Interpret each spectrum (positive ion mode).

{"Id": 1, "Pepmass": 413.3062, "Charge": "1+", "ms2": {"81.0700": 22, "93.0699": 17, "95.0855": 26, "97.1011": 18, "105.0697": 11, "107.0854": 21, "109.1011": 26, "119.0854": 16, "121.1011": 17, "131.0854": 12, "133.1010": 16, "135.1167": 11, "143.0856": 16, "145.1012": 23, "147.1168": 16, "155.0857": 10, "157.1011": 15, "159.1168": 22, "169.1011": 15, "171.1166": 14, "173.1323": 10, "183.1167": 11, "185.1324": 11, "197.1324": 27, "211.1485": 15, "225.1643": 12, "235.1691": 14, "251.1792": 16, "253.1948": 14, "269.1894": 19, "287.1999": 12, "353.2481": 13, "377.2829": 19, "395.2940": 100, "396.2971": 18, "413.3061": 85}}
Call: Level 3: related to the [M+H-2H2O]+ ion of trihydroxycholestanoic acid, CC(CCCC(C)C1CCC2C3C(O)CC4CC(O)CCC4(C)C3CC(O)C12C)C(=O)O, with -H2 (-2.0157 Da). That gives C27H41O3+. The formula is firmer than the structure. RT 3.8 min.
Fragment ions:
- 93.0699 C7H9+
- 95.0855 C7H11+
- 105.0697 C8H9+
- 107.0854 C8H11+
- 109.1011 C8H13+
- 119.0854 C9H11+
- 121.1011 C9H13+
- 131.0854 C10H11+
- 133.1010 C10H13+
- 135.1167 C10H15+
- 143.0856 C11H11+
- 145.1012 C11H13+
- 147.1168 C11H15+
- 155.0857 C12H11+
- 157.1011 C12H13+
- 159.1168 C12H15+
- 169.1011 C13H13+
- 171.1166 C13H15+
- 173.1323 C13H17+
- 183.1167 C14H15+
- 185.1324 C14H17+
- 197.1324 C15H17+
- 211.1485 C16H19+
- 225.1643 C17H21+
- 235.1691 C15H23O2+
- 251.1792 C19H23+
- 253.1948 C19H25+
- 287.1999 C19H27O2+
- 353.2481 C24H33O2+
- 377.2829 C27H37O+
- 395.2940 C27H39O2+
- 413.3061 C27H41O3+ (precursor)

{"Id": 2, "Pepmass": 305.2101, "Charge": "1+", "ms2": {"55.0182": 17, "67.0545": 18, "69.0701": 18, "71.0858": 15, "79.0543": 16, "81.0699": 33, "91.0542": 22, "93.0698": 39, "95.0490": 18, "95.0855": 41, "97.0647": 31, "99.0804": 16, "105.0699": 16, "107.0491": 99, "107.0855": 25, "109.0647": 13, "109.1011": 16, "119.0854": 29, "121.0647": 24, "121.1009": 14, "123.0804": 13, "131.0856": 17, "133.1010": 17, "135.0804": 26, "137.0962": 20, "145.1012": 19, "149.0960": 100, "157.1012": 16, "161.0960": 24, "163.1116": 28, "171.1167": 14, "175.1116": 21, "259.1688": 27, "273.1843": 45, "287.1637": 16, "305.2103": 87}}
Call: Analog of FA 18:4;O; mass difference +12.0000, +C. Ion C19H29O3+, neutral C19H28O3. The scaffold is a hypothesis. RT 3.9 min.
Fragment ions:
- 55.0182 C3H3O+
- 67.0545 C5H7+
- 69.0701 C5H9+
- 79.0543 C6H7+
- 81.0699 C6H9+
- 91.0542 C7H7+
- 93.0698 C7H9+
- 95.0490 C6H7O+
- 95.0855 C7H11+
- 97.0647 C6H9O+
- 105.0699 C8H9+
- 107.0491 C7H7O+
- 107.0855 C8H11+
- 109.0647 C7H9O+
- 109.1011 C8H13+
- 119.0854 C9H11+
- 121.1009 C9H13+
- 123.0804 C8H11O+
- 131.0856 C10H11+
- 133.1010 C10H13+
- 135.0804 C9H11O+
- 137.0962 C9H13O+
- 145.1012 C11H13+
- 149.0960 C10H13O+
- 157.1012 C12H13+
- 161.0960 C11H13O+
- 163.1116 C11H15O+
- 171.1167 C13H15+
- 175.1116 C12H15O+
- 305.2103 C19H29O3+ (precursor)

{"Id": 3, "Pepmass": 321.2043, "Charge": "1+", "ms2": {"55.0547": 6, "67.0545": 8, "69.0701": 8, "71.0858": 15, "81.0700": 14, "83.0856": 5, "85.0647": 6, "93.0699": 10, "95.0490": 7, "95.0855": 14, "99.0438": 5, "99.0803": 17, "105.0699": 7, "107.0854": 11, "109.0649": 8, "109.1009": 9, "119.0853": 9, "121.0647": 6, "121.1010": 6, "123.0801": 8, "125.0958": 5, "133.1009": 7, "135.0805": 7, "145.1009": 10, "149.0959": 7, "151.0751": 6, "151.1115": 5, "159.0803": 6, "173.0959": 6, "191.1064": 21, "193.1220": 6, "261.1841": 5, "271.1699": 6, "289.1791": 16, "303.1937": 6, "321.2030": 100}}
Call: No annotation. RT 3.9 min.

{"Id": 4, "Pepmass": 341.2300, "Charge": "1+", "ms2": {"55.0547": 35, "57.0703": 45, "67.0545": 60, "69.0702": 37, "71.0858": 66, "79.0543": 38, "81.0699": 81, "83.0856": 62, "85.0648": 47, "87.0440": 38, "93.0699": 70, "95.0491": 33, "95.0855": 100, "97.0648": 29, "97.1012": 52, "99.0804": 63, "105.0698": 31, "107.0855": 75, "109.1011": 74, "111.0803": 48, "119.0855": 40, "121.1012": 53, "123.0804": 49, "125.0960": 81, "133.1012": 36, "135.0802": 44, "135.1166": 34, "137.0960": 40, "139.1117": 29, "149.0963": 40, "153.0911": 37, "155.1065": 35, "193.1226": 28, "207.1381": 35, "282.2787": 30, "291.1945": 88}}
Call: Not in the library, but it fragments like FA 18:2;O offset by +43.9898 = +CO2. Likely C19H32O5, observed as [M+H]+. Treat the relationship as a lead only. RT 4.0 min.
Fragment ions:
- 55.0547 C4H7+
- 57.0703 C4H9+
- 67.0545 C5H7+
- 69.0702 C5H9+
- 71.0858 C5H11+
- 79.0543 C6H7+
- 81.0699 C6H9+
- 83.0856 C6H11+
- 85.0648 C5H9O+
- 93.0699 C7H9+
- 95.0855 C7H11+
- 97.0648 C6H9O+
- 97.1012 C7H13+
- 99.0804 C6H11O+
- 105.0698 C8H9+
- 107.0855 C8H11+
- 109.1011 C8H13+
- 111.0803 C7H11O+
- 119.0855 C9H11+
- 121.1012 C9H13+
- 125.0960 C8H13O+
- 133.1012 C10H13+
- 135.0802 C9H11O+
- 135.1166 C10H15+
- 139.1117 C9H15O+
- 153.0911 C9H13O2+
- 155.1065 C9H15O2+
- 193.1226 C12H17O2+
- 207.1381 C13H19O2+

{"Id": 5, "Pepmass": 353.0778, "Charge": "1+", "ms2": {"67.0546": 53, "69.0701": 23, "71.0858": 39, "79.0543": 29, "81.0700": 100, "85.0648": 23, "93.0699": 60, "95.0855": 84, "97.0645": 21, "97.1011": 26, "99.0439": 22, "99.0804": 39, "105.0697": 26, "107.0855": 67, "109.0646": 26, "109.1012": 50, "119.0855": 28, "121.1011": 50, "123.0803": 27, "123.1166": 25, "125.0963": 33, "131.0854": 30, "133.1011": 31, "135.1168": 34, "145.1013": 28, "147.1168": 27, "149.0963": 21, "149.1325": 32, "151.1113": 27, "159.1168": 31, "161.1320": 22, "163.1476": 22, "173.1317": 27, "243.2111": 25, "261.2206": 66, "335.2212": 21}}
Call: Ion C18H18KO5+; neutral C18H18O5, RDBE 10; structure open. RT 4.1 min.
Fragment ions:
- 67.0546 C5H7+
- 69.0701 C5H9+
- 71.0858 C5H11+
- 79.0543 C6H7+
- 81.0700 C6H9+
- 85.0648 C5H9O+
- 93.0699 C7H9+
- 95.0855 C7H11+
- 97.0645 C6H9O+
- 97.1011 C7H13+
- 99.0439 C5H7O2+
- 99.0804 C6H11O+
- 105.0697 C8H9+
- 107.0855 C8H11+
- 109.0646 C7H9O+
- 109.1012 C8H13+
- 119.0855 C9H11+
- 121.1011 C9H13+
- 123.0803 C8H11O+
- 125.0963 C8H13O+
- 131.0854 C10H11+
- 133.1011 C10H13+
- 135.1168 C10H15+
- 145.1013 C11H13+
- 147.1168 C11H15+
- 149.0963 C10H13O+
- 151.1113 C10H15O+
- 159.1168 C12H15+

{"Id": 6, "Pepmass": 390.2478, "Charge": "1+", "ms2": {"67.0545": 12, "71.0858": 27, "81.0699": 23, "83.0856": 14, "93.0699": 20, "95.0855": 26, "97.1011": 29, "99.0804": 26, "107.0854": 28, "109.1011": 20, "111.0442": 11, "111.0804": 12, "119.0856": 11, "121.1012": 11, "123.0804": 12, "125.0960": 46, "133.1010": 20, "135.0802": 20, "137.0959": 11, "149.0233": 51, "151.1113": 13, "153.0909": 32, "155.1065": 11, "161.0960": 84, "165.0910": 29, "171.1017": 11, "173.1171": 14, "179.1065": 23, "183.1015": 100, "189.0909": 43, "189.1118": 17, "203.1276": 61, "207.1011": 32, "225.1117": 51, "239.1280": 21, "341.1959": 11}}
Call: Likely formula C19H32O7 ([M+NH4]+, ion C19H36NO7+). (p = 0.95). RT 4.1 min.
Fragment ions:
- 67.0545 C5H7+
- 71.0858 C5H11+
- 81.0699 C6H9+
- 83.0856 C6H11+
- 93.0699 C7H9+
- 95.0855 C7H11+
- 97.1011 C7H13+
- 99.0804 C6H11O+
- 107.0854 C8H11+
- 109.1011 C8H13+
- 111.0442 C6H7O2+
- 111.0804 C7H11O+
- 119.0856 C9H11+
- 121.1012 C9H13+
- 123.0804 C8H11O+
- 125.0960 C8H13O+
- 133.1010 C10H13+
- 135.0802 C9H11O+
- 137.0959 C9H13O+
- 149.0233 C8H5O3+
- 151.1113 C10H15O+
- 153.0909 C9H13O2+
- 155.1065 C9H15O2+
- 161.0960 C11H13O+
- 165.0910 C10H13O2+
- 171.1017 C9H15O3+
- 173.1171 C9H17O3+
- 179.1065 C11H15O2+
- 183.1015 C10H15O3+
- 189.0909 C12H13O2+
- 189.1118 C9H17O4+
- 203.1276 C10H19O4+
- 207.1011 C12H15O3+
- 341.1959 C18H29O6+

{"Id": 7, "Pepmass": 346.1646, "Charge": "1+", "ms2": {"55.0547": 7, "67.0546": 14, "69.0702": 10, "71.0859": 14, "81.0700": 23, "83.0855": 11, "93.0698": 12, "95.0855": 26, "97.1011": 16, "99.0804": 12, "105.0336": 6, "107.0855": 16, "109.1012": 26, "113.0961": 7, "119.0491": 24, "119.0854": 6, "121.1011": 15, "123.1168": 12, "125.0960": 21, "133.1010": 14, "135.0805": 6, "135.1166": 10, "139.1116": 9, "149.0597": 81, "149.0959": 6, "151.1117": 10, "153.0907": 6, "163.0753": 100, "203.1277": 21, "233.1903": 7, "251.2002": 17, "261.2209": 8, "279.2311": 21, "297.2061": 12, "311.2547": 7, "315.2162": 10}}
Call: Likely formula C19H20O5 ([M+NH4]+, ion C19H24NO5+). (p = 0.95). RT 4.3 min.
Fragment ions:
- 55.0547 C4H7+
- 67.0546 C5H7+
- 69.0702 C5H9+
- 71.0859 C5H11+
- 81.0700 C6H9+
- 83.0855 C6H11+
- 93.0698 C7H9+
- 95.0855 C7H11+
- 97.1011 C7H13+
- 99.0804 C6H11O+
- 105.0336 C7H5O+
- 107.0855 C8H11+
- 109.1012 C8H13+
- 113.0961 C7H13O+
- 119.0491 C8H7O+
- 119.0854 C9H11+
- 121.1011 C9H13+
- 123.1168 C9H15+
- 125.0960 C8H13O+
- 133.1010 C10H13+
- 135.0805 C9H11O+
- 135.1166 C10H15+
- 139.1116 C9H15O+
- 149.0597 C9H9O2+
- 149.0959 C10H13O+
- 151.1117 C10H15O+
- 153.0907 C9H13O2+
- 163.0753 C10H11O2+
- 203.1277 C10H19O4+
Chance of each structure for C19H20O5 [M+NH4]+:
- 2-(2-benzoyloxyethoxy)ethyl 4-methylbenzoate, Cc1ccc(C(=O)OCCOCCOC(=O)c2ccccc2)cc1, p=0.19
- not listed, p=0.81

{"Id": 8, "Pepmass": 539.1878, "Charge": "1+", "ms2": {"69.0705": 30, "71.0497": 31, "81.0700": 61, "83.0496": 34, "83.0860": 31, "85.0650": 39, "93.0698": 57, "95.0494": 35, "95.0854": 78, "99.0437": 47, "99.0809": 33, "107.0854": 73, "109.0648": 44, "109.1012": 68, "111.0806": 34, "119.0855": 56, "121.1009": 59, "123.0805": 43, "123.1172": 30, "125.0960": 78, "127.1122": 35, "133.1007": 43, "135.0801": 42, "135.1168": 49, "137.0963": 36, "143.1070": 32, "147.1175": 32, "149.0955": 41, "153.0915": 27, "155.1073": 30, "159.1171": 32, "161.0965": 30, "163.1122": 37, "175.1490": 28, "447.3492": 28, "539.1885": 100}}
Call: Likely formula C27H32O10 ([M+Na]+, ion C27H32NaO10+). Class: Benzene and substituted derivatives. This ion alone may not settle the call. (p = 0.91). RT 4.3 min.
Fragment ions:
- 69.0705 C5H9+
- 71.0497 C4H7O+
- 81.0700 C6H9+
- 83.0496 C5H7O+
- 83.0860 C6H11+
- 85.0650 C5H9O+
- 93.0698 C7H9+
- 95.0494 C6H7O+
- 95.0854 C7H11+
- 99.0437 C5H7O2+
- 99.0809 C6H11O+
- 107.0854 C8H11+
- 109.0648 C7H9O+
- 109.1012 C8H13+
- 111.0806 C7H11O+
- 119.0855 C9H11+
- 121.1009 C9H13+
- 123.0805 C8H11O+
- 123.1172 C9H15+
- 125.0960 C8H13O+
- 127.1122 C8H15O+
- 133.1007 C10H13+
- 135.0801 C9H11O+
- 135.1168 C10H15+
- 137.0963 C9H13O+
- 143.1070 C8H15O2+
- 147.1175 C11H15+
- 149.0955 C10H13O+
- 153.0915 C9H13O2+
- 155.1073 C9H15O2+
- 159.1171 C12H15+
- 161.0965 C11H13O+
- 163.1122 C11H15O+
- 175.1490 C13H19+
- 539.1885 C27H32NaO10+ (precursor)

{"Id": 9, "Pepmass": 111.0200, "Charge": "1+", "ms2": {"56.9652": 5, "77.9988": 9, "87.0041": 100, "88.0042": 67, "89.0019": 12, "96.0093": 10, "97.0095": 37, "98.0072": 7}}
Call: Unknown. RT 4.4 min.

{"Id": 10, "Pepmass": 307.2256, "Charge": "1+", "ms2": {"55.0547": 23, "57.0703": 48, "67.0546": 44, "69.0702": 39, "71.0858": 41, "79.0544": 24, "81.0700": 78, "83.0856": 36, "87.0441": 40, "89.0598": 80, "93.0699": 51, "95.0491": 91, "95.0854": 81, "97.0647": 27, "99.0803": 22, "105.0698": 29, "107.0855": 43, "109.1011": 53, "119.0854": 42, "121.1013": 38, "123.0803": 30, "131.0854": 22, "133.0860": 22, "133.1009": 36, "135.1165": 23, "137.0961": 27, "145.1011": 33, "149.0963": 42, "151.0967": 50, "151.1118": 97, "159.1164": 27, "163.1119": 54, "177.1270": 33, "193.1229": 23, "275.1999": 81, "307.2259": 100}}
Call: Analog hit: FA 18:3;O | [M+H]+ | delta +12.0000 | +C. Ion C19H31O3+, neutral C19H30O3. The link is tentative. RT 4.4 min.
Fragment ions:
- 55.0547 C4H7+
- 57.0703 C4H9+
- 67.0546 C5H7+
- 69.0702 C5H9+
- 71.0858 C5H11+
- 79.0544 C6H7+
- 81.0700 C6H9+
- 83.0856 C6H11+
- 93.0699 C7H9+
- 95.0491 C6H7O+
- 95.0854 C7H11+
- 97.0647 C6H9O+
- 99.0803 C6H11O+
- 105.0698 C8H9+
- 107.0855 C8H11+
- 109.1011 C8H13+
- 119.0854 C9H11+
- 121.1013 C9H13+
- 123.0803 C8H11O+
- 131.0854 C10H11+
- 133.1009 C10H13+
- 135.1165 C10H15+
- 137.0961 C9H13O+
- 145.1011 C11H13+
- 149.0963 C10H13O+
- 151.1118 C10H15O+
- 159.1164 C12H15+
- 163.1119 C11H15O+
- 177.1270 C12H17O+
- 307.2259 C19H31O3+ (precursor)

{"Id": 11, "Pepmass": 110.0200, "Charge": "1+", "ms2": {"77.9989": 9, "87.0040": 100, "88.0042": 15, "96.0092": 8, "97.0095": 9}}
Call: Not annotated. RT 4.4 min.

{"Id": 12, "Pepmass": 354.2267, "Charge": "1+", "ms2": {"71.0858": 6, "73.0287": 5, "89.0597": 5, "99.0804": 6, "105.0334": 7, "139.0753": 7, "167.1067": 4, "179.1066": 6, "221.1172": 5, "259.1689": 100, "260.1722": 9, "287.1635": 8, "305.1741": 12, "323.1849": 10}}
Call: Ion formula C19H32NO5+; adduct and structure open. (p = 1.00). RT 4.5 min.
Fragment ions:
- 71.0858 C5H11+
- 73.0287 C3H5O2+
- 99.0804 C6H11O+
- 105.0334 C7H5O+
- 139.0753 C8H11O2+
- 167.1067 C10H15O2+
- 179.1066 C11H15O2+
- 221.1172 C13H17O3+
- 259.1689 C17H23O2+
- 287.1635 C18H23O3+
- 305.1741 C18H25O4+
- 323.1849 C18H27O5+

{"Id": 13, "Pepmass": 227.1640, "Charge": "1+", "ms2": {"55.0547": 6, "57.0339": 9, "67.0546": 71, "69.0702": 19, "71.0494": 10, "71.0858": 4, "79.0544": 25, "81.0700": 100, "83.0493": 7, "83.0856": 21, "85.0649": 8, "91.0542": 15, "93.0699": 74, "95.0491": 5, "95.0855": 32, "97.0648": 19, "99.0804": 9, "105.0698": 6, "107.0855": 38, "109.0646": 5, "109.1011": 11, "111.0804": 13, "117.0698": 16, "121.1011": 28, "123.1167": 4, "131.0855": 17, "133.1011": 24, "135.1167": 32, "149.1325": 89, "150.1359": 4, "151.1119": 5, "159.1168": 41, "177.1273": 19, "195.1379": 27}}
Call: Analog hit: FA 18:3;O | [M+H]+ | delta -68.0626 | -C5H8. So [M+H]+ of C13H22O3. The formula is firmer than the structure. RT 4.6 min.
Fragment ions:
- 55.0547 C4H7+
- 57.0339 C3H5O+
- 67.0546 C5H7+
- 69.0702 C5H9+
- 71.0494 C4H7O+
- 71.0858 C5H11+
- 79.0544 C6H7+
- 81.0700 C6H9+
- 83.0493 C5H7O+
- 83.0856 C6H11+
- 85.0649 C5H9O+
- 91.0542 C7H7+
- 93.0699 C7H9+
- 95.0491 C6H7O+
- 95.0855 C7H11+
- 97.0648 C6H9O+
- 99.0804 C6H11O+
- 105.0698 C8H9+
- 107.0855 C8H11+
- 109.1011 C8H13+
- 111.0804 C7H11O+
- 117.0698 C9H9+
- 121.1011 C9H13+
- 123.1167 C9H15+
- 131.0855 C10H11+
- 133.1011 C10H13+
- 135.1167 C10H15+
- 149.1325 C11H17+
- 151.1119 C10H15O+
- 159.1168 C12H15+

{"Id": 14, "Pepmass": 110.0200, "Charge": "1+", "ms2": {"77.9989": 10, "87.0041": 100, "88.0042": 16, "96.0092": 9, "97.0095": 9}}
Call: Unknown. RT 4.6 min.

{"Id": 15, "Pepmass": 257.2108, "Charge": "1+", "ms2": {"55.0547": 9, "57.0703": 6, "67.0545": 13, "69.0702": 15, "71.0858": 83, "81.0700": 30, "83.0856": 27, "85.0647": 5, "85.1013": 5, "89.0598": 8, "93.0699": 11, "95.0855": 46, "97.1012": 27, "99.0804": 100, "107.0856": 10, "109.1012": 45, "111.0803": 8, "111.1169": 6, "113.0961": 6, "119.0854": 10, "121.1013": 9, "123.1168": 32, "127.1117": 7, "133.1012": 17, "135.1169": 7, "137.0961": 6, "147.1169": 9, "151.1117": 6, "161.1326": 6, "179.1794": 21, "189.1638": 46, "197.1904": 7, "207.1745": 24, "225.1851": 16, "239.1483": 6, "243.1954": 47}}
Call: Ion formula C15H29O3+; adduct and structure open. (p = 1.00). RT 4.7 min.
Fragment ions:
- 55.0547 C4H7+
- 57.0703 C4H9+
- 67.0545 C5H7+
- 69.0702 C5H9+
- 71.0858 C5H11+
- 81.0700 C6H9+
- 83.0856 C6H11+
- 85.0647 C5H9O+
- 85.1013 C6H13+
- 93.0699 C7H9+
- 95.0855 C7H11+
- 97.1012 C7H13+
- 99.0804 C6H11O+
- 107.0856 C8H11+
- 109.1012 C8H13+
- 111.0803 C7H11O+
- 111.1169 C8H15+
- 113.0961 C7H13O+
- 119.0854 C9H11+
- 121.1013 C9H13+
- 123.1168 C9H15+
- 127.1117 C8H15O+
- 133.1012 C10H13+
- 135.1169 C10H15+
- 137.0961 C9H13O+
- 161.1326 C12H17+
- 179.1794 C13H23+
- 189.1638 C14H21+
- 197.1904 C13H25O+
- 207.1745 C14H23O+
- 225.1851 C14H25O2+
- 243.1954 C14H27O3+

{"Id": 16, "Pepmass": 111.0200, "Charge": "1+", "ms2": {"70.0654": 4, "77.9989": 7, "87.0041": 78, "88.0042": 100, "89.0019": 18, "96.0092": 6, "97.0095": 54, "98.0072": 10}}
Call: No annotation. RT 4.8 min.

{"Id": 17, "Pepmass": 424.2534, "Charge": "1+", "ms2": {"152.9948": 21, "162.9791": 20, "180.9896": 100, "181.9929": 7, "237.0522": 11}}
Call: Unknown. RT 5.0 min.

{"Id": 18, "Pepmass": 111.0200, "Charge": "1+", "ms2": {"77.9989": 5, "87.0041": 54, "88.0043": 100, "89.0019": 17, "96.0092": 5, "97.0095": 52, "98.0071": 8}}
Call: Not annotated. RT 5.0 min.

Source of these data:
Source given for the study: environmental samples
Acquired on: Q Exactive
Preparation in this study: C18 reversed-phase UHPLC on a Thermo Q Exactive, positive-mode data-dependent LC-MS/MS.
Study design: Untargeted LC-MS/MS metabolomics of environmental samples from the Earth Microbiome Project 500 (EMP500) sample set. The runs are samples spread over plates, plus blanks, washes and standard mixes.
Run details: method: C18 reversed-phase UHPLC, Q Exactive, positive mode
Dataset: EMP 500 Metabolomics
Repository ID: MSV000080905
